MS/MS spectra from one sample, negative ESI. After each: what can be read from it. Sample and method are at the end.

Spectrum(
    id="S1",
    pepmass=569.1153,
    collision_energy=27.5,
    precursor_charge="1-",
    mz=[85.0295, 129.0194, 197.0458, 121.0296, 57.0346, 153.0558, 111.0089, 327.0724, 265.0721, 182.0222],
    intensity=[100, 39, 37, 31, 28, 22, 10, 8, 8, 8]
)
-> C24H25O16-; most likely C24H26O16 as [M-H]-. No structure assigned.
Peaks:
  57.0346: C3H5O-
  85.0295: C4H5O2-
  111.0089: C5H3O3-
  121.0296: C7H5O2-
  129.0194: C5H5O4-
  153.0558: C8H9O3-
  197.0458: C9H9O5-
  265.0721: C13H13O6-
  327.0724: C14H15O9-
Ranked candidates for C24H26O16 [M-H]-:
  COc1cc(C(=O)OC(C(=O)O)C(O)C(O)C(OC(=O)c2cc(OC)c(O)c(OC)c2)C(=O)O)cc(OC)c1O (in silico) 15%
  none of these 85%

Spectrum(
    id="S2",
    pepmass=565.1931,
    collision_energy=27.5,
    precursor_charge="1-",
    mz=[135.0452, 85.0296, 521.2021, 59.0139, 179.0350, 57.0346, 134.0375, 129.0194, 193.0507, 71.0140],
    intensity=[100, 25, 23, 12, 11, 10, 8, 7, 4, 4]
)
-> C27H33O13-; most likely C27H34O13 as [M-H]-. No structure assigned.
Peaks:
  57.0346: C3H5O-
  59.0139: C2H3O2-
  71.0140: C3H3O2-
  85.0296: C4H5O2-
  129.0194: C5H5O4-
  135.0452: C8H7O2-
  179.0350: C9H7O4-
  193.0507: C10H9O4-
  521.2021: C26H33O11- (CO2 lost)

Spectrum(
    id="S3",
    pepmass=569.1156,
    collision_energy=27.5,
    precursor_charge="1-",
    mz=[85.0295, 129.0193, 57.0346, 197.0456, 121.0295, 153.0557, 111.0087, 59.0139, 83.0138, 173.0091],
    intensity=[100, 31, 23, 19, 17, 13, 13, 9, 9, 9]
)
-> C24H25O16-; most likely C24H26O16 as [M-H]-. No structure assigned.
Peaks:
  57.0346: C3H5O-
  59.0139: C2H3O2-
  83.0138: C4H3O2-
  85.0295: C4H5O2-
  111.0087: C5H3O3-
  121.0295: C7H5O2-
  129.0193: C5H5O4-
  153.0557: C8H9O3-
  173.0091: C6H5O6-
  197.0456: C9H9O5-
Ranked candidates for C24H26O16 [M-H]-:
  COc1cc(C(=O)OC(C(=O)O)C(O)C(O)C(OC(=O)c2cc(OC)c(O)c(OC)c2)C(=O)O)cc(OC)c1O (in silico) 15%
  none of these 85%

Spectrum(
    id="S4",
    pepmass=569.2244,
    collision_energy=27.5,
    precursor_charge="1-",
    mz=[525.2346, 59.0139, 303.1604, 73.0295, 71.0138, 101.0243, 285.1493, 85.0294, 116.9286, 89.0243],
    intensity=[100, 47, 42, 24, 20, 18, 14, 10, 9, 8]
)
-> Tentative composition C27H37O13-.
Peaks:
  59.0139: C2H3O2-
  71.0138: C3H3O2-
  73.0295: C3H5O2-
  85.0294: C4H5O2-
  89.0243: C3H5O3-
  101.0243: C4H5O3-
  285.1493: C18H21O3-
  303.1604: C18H23O4-
  525.2346: C26H37O11- (CO2 lost)

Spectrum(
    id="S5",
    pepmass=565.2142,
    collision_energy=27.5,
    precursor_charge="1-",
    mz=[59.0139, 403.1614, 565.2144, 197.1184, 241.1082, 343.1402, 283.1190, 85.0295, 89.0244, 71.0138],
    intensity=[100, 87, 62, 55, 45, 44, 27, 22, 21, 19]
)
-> Composition C24H37O15-; not identified further.
Peaks:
  59.0139: C2H3O2-
  71.0138: C3H3O2-
  85.0295: C4H5O2-
  89.0244: C3H5O3-
  197.1184: C11H17O3-
  241.1082: C12H17O5-
  283.1190: C14H19O6-
  343.1402: C16H23O8-
  403.1614: C18H27O10- (C6H10O5 lost)
  565.2144: C24H37O15- (precursor)

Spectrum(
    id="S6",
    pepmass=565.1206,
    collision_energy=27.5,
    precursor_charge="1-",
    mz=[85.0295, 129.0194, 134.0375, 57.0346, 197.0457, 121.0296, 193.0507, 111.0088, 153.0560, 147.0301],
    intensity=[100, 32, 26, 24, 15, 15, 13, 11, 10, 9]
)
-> C25H25O15-; most likely C25H26O15 as [M-H]-. No structure assigned. Class: Organooxygen compounds.
Peaks:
  57.0346: C3H5O-
  85.0295: C4H5O2-
  111.0088: C5H3O3-
  121.0296: C7H5O2-
  129.0194: C5H5O4-
  134.0375: C8H6O2-•
  147.0301: C5H7O5-
  153.0560: C8H9O3-
  193.0507: C10H9O4-
  197.0457: C9H9O5-
Ranked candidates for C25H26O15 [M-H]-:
  COc1cc(C=CC(=O)OC(C(=O)O)C(O)C(O)C(OC(=O)c2cc(OC)c(O)c(OC)c2)C(=O)O)ccc1O (in silico) 9%
  COc1cc(C=CC(=O)OC(C(O)C(=O)O)C(O)C(OC(=O)c2cc(OC)c(O)c(OC)c2)C(=O)O)ccc1O (in silico) 4%
  COc1cc(C=CC(=O)OC(C(OC(=O)c2cc(OC)c(O)c(OC)c2)C(=O)O)C(O)C(O)C(=O)O)ccc1O (in silico) 3%
  none of these 84%

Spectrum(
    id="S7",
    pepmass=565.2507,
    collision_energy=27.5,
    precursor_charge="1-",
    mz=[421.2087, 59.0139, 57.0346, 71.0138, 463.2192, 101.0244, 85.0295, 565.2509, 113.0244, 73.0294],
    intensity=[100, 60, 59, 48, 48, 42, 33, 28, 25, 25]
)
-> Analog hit: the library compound | CC1(C)C2CC(OC3OC(COC4OCC(O)(CO)C4O)C(O)C(O)C3O)C1(C)CC2O | [M+HCOO]- | delta +56.0262 | +C3H4O. 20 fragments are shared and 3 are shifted. So [M+HCOO]- of C24H40O12. The link is tentative.
Peaks:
  57.0346: C3H5O-
  59.0139: C2H3O2-
  71.0138: C3H3O2-
  73.0294: C3H5O2-
  85.0295: C4H5O2-
  101.0244: C4H5O3-
  113.0244: C5H5O3-
  463.2192: C21H35O11- (C4H6O3 lost)
  565.2509: C25H41O14- (precursor)

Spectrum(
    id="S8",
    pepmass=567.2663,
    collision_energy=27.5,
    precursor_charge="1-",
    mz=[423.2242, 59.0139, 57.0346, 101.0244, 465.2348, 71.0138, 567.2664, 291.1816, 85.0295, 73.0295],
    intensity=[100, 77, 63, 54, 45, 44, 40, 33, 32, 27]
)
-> C25H43O14-; most likely C25H44O14 as [M-H]-. No structure assigned.
Peaks:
  57.0346: C3H5O-
  59.0139: C2H3O2-
  71.0138: C3H3O2-
  73.0295: C3H5O2-
  85.0295: C4H5O2-
  101.0244: C4H5O3-
  291.1816: C14H27O6-
  423.2242: C19H35O10- (C6H8O4 lost)
  465.2348: C21H37O11- (C4H6O3 lost)
  567.2664: C25H43O14- (precursor)

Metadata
Species named by the depositors: Glycine max
Acquired on: Q Exactive
Title: Reference metabolome of Glycine max, several tissues, redundant spectra removed
